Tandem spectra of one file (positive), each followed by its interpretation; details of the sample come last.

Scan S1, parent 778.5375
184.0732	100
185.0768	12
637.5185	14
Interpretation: Composition C44H77NO8P+; not identified further. Likely class: Glycerophospholipids. (p = 0.98). Eluted at 7.3 min. Energy setting: 23.
Peaks: 637.5185 C42H69O4+ (loss of C2H8NO4P); 184.0732 C5H15NO4P+

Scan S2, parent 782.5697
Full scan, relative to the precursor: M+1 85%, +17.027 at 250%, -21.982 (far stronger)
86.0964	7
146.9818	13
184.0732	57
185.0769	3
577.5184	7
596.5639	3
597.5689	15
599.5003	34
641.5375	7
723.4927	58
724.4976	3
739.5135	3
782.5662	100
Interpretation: Composition C42H82NNaO8P+; not identified further. (p = 0.97). Eluted at 7.4 min. Energy setting: 23.
Peaks: 782.5662 C42H82NNaO8P+ precursor; 723.4927 C39H73NaO8P+ (loss of C3H9N); 599.5003 C37H68NaO4+ (loss of C5H14NO4P); 577.5184 C37H69O4+; 146.9818 C2H5NaO4P+; 86.0964 C5H12N+

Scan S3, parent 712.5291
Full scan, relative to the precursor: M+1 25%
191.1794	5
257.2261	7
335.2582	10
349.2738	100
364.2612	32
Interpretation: Composition C40H75NO7P+; not identified further. Likely class: Glycerophospholipids. (p = 0.97). Eluted at 7.5 min. Energy setting: 23.
Peaks: 364.2612 C18H39NO4P+; 349.2738 C22H37O3+; 335.2582 C21H35O3+; 257.2261 C19H29+; 191.1794 C14H23+

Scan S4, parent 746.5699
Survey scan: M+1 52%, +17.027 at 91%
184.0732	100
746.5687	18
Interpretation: Ion C41H81NO8P+, likely [M+H]+ of C41H80NO8P; structure open. Likely class: Glycerophospholipids. (p = 0.91). Eluted at 7.5 min. Energy setting: 23.
Peaks: 746.5687 C41H81NO8P+ precursor; 184.0732 C5H15NO4P+

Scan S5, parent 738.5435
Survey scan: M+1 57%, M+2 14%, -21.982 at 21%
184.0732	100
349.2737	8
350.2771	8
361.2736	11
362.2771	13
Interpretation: Level 3: PC O-34:5 | C42H76NO7P | [M+H]+. Sum composition; the individual chains are not resolved. Eluted at 7.6 min. Energy setting: 23.
Peaks: 361.2736 C23H37O3+; 349.2737 C22H37O3+; 184.0732 C5H15NO4P+

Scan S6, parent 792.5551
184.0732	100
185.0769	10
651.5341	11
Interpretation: Composition C45H79NO8P+; not identified further. (p = 0.95). Eluted at 7.6 min. Energy setting: 23.
Peaks: 651.5341 C43H71O4+ (loss of C2H8NO4P); 184.0732 C5H15NO4P+

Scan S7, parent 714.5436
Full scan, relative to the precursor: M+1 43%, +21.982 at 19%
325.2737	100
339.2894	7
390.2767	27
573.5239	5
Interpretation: Composition C40H77NO7P+; not identified further. (p = 1.00). Eluted at 7.6 min. Energy setting: 23.
Peaks: 573.5239 C38H69O3+ (loss of C2H8NO4P); 390.2767 C20H41NO4P+; 339.2894 C21H39O3+; 325.2737 C20H37O3+

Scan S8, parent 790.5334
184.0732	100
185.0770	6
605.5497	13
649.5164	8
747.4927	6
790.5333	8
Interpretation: Composition C43H78NNaO8P+; not identified further. Another ion of the same compound would help confirm this. (p = 0.97). Eluted at 7.6 min. Energy setting: 23.
Peaks: 790.5333 C43H78NNaO8P+ precursor; 747.4927 C41H73NaO8P+ (loss of C2H5N); 605.5497 C39H73O4+ (loss of C4H5NNaO4P)

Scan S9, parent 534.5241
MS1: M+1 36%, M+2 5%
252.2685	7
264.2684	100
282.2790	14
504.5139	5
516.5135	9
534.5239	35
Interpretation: Composition C35H68NO2+; not identified further. (p = 1.00). Eluted at 7.7 min. Energy setting: 23.
Peaks: 534.5239 C35H68NO2+ precursor; 516.5135 C35H66NO+ (loss of H2O); 504.5139 C34H66NO+ (loss of CH2O); 282.2790 C18H36NO+; 264.2684 C18H34N+; 252.2685 C17H34N+

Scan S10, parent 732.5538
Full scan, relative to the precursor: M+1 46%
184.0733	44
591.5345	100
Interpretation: Composition C40H79NO8P+; not identified further. Likely class: Glycerophospholipids. (p = 1.00). Eluted at 7.7 min. Energy setting: 23.
Peaks: 591.5345 C38H71O4+ (loss of C2H8NO4P); 184.0733 C5H15NO4P+

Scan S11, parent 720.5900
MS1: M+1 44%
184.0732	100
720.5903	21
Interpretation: Composition C40H83NO7P+; not identified further. Likely class: Glycerophospholipids. (p = 0.99). Eluted at 7.7 min. Energy setting: 23.
Peaks: 720.5903 C40H83NO7P+ precursor; 184.0732 C5H15NO4P+

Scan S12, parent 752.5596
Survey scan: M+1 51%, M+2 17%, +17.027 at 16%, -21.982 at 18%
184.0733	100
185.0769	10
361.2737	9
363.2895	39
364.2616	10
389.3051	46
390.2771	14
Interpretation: Composition C43H79NO7P+; not identified further. Likely class: Glycerophospholipids. (p = 0.97). Eluted at 7.8 min. Energy setting: 23.
Peaks: 390.2771 C20H41NO4P+; 389.3051 C25H41O3+; 364.2616 C18H39NO4P+; 363.2895 C23H39O3+; 361.2737 C23H37O3+; 184.0733 C5H15NO4P+

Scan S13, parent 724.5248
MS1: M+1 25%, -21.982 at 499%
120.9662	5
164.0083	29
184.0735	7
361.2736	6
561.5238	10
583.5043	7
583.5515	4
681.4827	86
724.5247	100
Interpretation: Composition C39H76NNaO7P+; not identified further. (p = 0.97). Eluted at 7.8 min. Energy setting: 23.
Peaks: 724.5247 C39H76NNaO7P+ precursor; 681.4827 C37H71NaO7P+ (loss of C2H5N); 583.5043 C37H68NaO3+ (loss of C2H8NO4P); 561.5238 C37H69O3+ (loss of C2H7NNaO4P); 361.2736 C23H37O3+; 164.0083 C2H8NNaO4P+

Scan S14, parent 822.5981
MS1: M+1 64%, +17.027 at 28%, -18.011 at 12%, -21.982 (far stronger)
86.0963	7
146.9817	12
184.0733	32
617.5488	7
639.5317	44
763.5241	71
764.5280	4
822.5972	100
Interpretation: Best ion formula, uncertain: C45H86NNaO8P+. Eluted at 7.9 min. Energy setting: 23.
Peaks: 822.5972 C45H86NNaO8P+ precursor; 763.5241 C42H77NaO8P+ (loss of C3H9N); 146.9817 C2H5NaO4P+; 86.0963 C5H12N+

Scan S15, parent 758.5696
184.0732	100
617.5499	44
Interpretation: Composition C42H81NO8P+; not identified further. (p = 0.96). Eluted at 7.9 min. Energy setting: 23.
Peaks: 617.5499 C40H73O4+ (loss of C2H8NO4P); 184.0732 C5H15NO4P+

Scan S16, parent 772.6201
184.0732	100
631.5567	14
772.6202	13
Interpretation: [M+H]+ of PC O-36:2, C44H86NO7P. (p = 0.97). Eluted at 7.9 min. Energy setting: 23.
Peaks: 772.6202 C44H87NO7P+ precursor; 184.0732 C5H15NO4P+

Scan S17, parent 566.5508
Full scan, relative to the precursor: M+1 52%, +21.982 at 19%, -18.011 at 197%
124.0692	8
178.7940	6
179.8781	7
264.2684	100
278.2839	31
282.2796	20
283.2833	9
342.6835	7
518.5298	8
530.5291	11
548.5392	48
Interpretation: Level 3: Cer 36:1;O2 | C36H71NO3 | [M+H]+. Eluted at 7.9 min. Energy setting: 23.
Peaks: 548.5392 C36H70NO2+ (loss of H2O); 530.5291 C36H68NO+ (loss of 2 H2O); 518.5298 C35H68NO+ (loss of CH4O2); 282.2796 C18H36NO+; 278.2839 C19H36N+; 264.2684 C18H34N+

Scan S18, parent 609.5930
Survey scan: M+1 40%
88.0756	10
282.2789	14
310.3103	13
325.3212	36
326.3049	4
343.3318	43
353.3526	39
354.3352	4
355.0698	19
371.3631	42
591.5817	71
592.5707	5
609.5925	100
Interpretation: Ion C38H77N2O3+, likely [M+H]+ of C38H76N2O3; structure open. Likely class: Fatty Acyls. (p = 0.96). Eluted at 8.0 min. Energy setting: 23.
Peaks: 609.5925 C38H77N2O3+ precursor; 591.5817 C38H75N2O2+ (loss of H2O); 371.3631 C22H47N2O2+; 353.3526 C22H45N2O+; 343.3318 C20H43N2O2+; 326.3049 C20H40NO2+; 325.3212 C20H41N2O+; 310.3103 C20H40NO+; 282.2789 C18H36NO+; 88.0756 C4H10NO+

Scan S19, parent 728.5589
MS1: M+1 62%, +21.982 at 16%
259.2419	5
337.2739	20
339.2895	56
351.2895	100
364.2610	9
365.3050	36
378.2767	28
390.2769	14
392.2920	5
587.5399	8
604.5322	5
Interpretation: Ion C41H79NO7P+, likely [M+H]+ of C41H78NO7P; structure open. (p = 0.99). Eluted at 8.0 min. Energy setting: 23.
Peaks: 587.5399 C39H71O3+ (loss of C2H8NO4P); 392.2920 C20H43NO4P+; 390.2769 C20H41NO4P+; 378.2767 C19H41NO4P+; 365.3050 C23H41O3+; 364.2610 C18H39NO4P+; 351.2895 C22H39O3+; 339.2895 C21H39O3+; 337.2739 C21H37O3+; 259.2419 C19H31+

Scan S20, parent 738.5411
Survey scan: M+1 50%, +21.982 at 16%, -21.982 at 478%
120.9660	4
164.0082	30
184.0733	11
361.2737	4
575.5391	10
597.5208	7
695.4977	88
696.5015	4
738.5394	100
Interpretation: Composition C40H78NNaO7P+; not identified further. Likely class: Glycerophospholipids. (p = 0.90). Eluted at 8.0 min. Energy setting: 23.
Peaks: 738.5394 C40H78NNaO7P+ precursor; 695.4977 C38H73NaO7P+ (loss of C2H5N); 597.5208 C38H70NaO3+ (loss of C2H8NO4P); 575.5391 C38H71O3+ (loss of C2H7NNaO4P); 361.2737 C23H37O3+; 164.0082 C2H8NNaO4P+

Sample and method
Sample origin: Homo sapiens
Mass spectrometer: Thermo Orbitrap Exploris 240
Treatment: HCMV infection (TB40/E-GFP)
Material: cultured fibroblast cells
Strain: HFF-hTERT fibroblasts
Time: 72 hours post infection
Run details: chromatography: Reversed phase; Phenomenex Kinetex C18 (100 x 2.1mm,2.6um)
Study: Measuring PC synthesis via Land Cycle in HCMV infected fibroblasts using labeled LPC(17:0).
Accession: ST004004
